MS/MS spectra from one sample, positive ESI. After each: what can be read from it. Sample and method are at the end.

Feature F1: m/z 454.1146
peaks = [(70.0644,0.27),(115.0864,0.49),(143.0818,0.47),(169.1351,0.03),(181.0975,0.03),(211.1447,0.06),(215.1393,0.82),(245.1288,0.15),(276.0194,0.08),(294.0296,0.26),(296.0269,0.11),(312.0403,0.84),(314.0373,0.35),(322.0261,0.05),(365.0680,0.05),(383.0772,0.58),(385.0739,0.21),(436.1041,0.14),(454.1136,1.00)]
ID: Likely formula C17H25Cl2N3O7 ([M+H]+, ion C17H26Cl2N3O7+). (p = 0.95). Retention time: 2.9 min.
Fragment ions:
- 454.1136 precursor
- 436.1041 C17H24Cl2N3O6+ loss of H2O
- 383.0772 C14H21Cl2N2O6+ loss of C3H5NO
- 312.0403 C11H16Cl2NO5+
- 294.0296 C11H14Cl2NO4+
- 276.0194 C11H12Cl2NO3+
- 245.1288 C14H17N2O2+
- 215.1393 C10H19N2O3+
- 211.1447 C11H19N2O2+
- 143.0818 C6H11N2O2+
- 115.0864 C5H11N2O+
- 70.0644 C4H8N+
Possible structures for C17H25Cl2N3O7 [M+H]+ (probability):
- CC(N)C(=O)CC(NC1C2C(C(=O)CC(O)C2O)C(=O)OC1(C)C(Cl)Cl)C(N)=O: 13%
- CC(N)C(=O)NC(C)C(=O)NC1C2C(=C(O)OC1(C)C(Cl)Cl)C(=O)CC(O)C2O (in silico): 9%
- not listed: 78%

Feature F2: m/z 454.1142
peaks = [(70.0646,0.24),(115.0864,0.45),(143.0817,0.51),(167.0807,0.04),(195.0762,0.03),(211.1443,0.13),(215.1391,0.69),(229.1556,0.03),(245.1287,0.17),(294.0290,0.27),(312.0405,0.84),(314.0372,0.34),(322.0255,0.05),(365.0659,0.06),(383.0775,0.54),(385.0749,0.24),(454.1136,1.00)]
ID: Likely formula C17H25Cl2N3O7 ([M+H]+, ion C17H26Cl2N3O7+). (p = 0.94). Retention time: 3.0 min.
Fragment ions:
- 454.1136 precursor
- 383.0775 C14H21Cl2N2O6+ loss of C3H5NO
- 365.0659 C14H19Cl2N2O5+ loss of C3H7NO2
- 312.0405 C11H16Cl2NO5+
- 294.0290 C11H14Cl2NO4+
- 245.1287 C14H17N2O2+
- 215.1391 C10H19N2O3+
- 211.1443 C11H19N2O2+
- 167.0807 C8H11N2O2+
- 143.0817 C6H11N2O2+
- 115.0864 C5H11N2O+
- 70.0646 C4H8N+
Possible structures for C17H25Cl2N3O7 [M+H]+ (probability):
- CC(N)C(=O)CC(NC1C2C(C(=O)CC(O)C2O)C(=O)OC1(C)C(Cl)Cl)C(N)=O: 13%
- CC(N)C(=O)NC(C)C(=O)NC1C2C(=C(O)OC1(C)C(Cl)Cl)C(=O)CC(O)C2O (in silico): 9%
- not listed: 78%

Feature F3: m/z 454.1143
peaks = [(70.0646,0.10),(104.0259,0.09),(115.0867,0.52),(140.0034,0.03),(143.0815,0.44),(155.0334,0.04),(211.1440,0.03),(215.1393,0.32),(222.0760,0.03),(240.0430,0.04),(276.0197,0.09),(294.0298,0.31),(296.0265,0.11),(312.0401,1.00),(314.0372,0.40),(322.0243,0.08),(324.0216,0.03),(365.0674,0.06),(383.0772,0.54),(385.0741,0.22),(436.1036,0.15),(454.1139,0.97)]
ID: Likely formula C17H25Cl2N3O7 ([M+H]+, ion C17H26Cl2N3O7+). (p = 0.96). Retention time: 2.7 min.
Fragment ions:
- 454.1139 precursor
- 436.1036 C17H24Cl2N3O6+ loss of H2O
- 383.0772 C14H21Cl2N2O6+ loss of C3H5NO
- 365.0674 C14H19Cl2N2O5+ loss of C3H7NO2
- 322.0243 C12H14Cl2NO5+
- 312.0401 C11H16Cl2NO5+
- 294.0298 C11H14Cl2NO4+
- 276.0197 C11H12Cl2NO3+
- 215.1393 C10H19N2O3+
- 155.0334 C7H7O4+
- 143.0815 C6H11N2O2+
- 115.0867 C5H11N2O+
- 104.0259 C4H7ClN+
- 70.0646 C4H8N+
Possible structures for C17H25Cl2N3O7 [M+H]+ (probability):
- CC(N)C(=O)NC(C)C(=O)NC1C2C(=C(O)OC1(C)C(Cl)Cl)C(=O)CC(O)C2O (in silico): 9%
- CC(N)C(=O)CC(NC1C2C(C(=O)CC(O)C2O)C(=O)OC1(C)C(Cl)Cl)C(N)=O: 8%
- not listed: 83%

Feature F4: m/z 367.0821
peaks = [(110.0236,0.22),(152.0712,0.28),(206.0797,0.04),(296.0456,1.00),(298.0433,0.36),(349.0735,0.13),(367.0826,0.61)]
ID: Likely formula C14H20Cl2N2O5 ([M+H]+, ion C14H21Cl2N2O5+). (p = 0.94). Retention time: 2.9 min.
Fragment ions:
- 367.0826 precursor
- 296.0456 C11H16Cl2NO4+ loss of C3H5NO
- 152.0712 C8H10NO2+
- 110.0236 C5H4NO2+
Possible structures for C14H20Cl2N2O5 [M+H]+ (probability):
- CC(N)C(=O)NC1C2CC(O)CC(O)=C2C(=O)OC1(C)C(Cl)Cl: 47%
- CC(N)C(=O)NC1C2C(=C(O)CCC2O)C(=O)OC1(C)C(Cl)Cl: 18%
- not listed: 35%

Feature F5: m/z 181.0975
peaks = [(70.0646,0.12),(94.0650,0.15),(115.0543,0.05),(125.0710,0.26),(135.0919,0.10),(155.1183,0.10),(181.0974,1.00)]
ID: Tentative composition C9H13N2O2+. (p = 0.51). Retention time: 2.8 min.
Fragment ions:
- 181.0974 precursor
- 135.0919 C8H11N2+ loss of CH2O2
- 125.0710 C6H9N2O+ loss of C3H4O
- 94.0650 C6H8N+ loss of C3H5NO2
- 70.0646 C4H8N+

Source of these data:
Organism or sample type: Burkholderia thailandensis
Mass spectrometer: impact II
Preparation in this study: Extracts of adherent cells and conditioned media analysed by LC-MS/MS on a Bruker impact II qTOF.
Sample: strain: E264; material: bacterial culture extract
Title: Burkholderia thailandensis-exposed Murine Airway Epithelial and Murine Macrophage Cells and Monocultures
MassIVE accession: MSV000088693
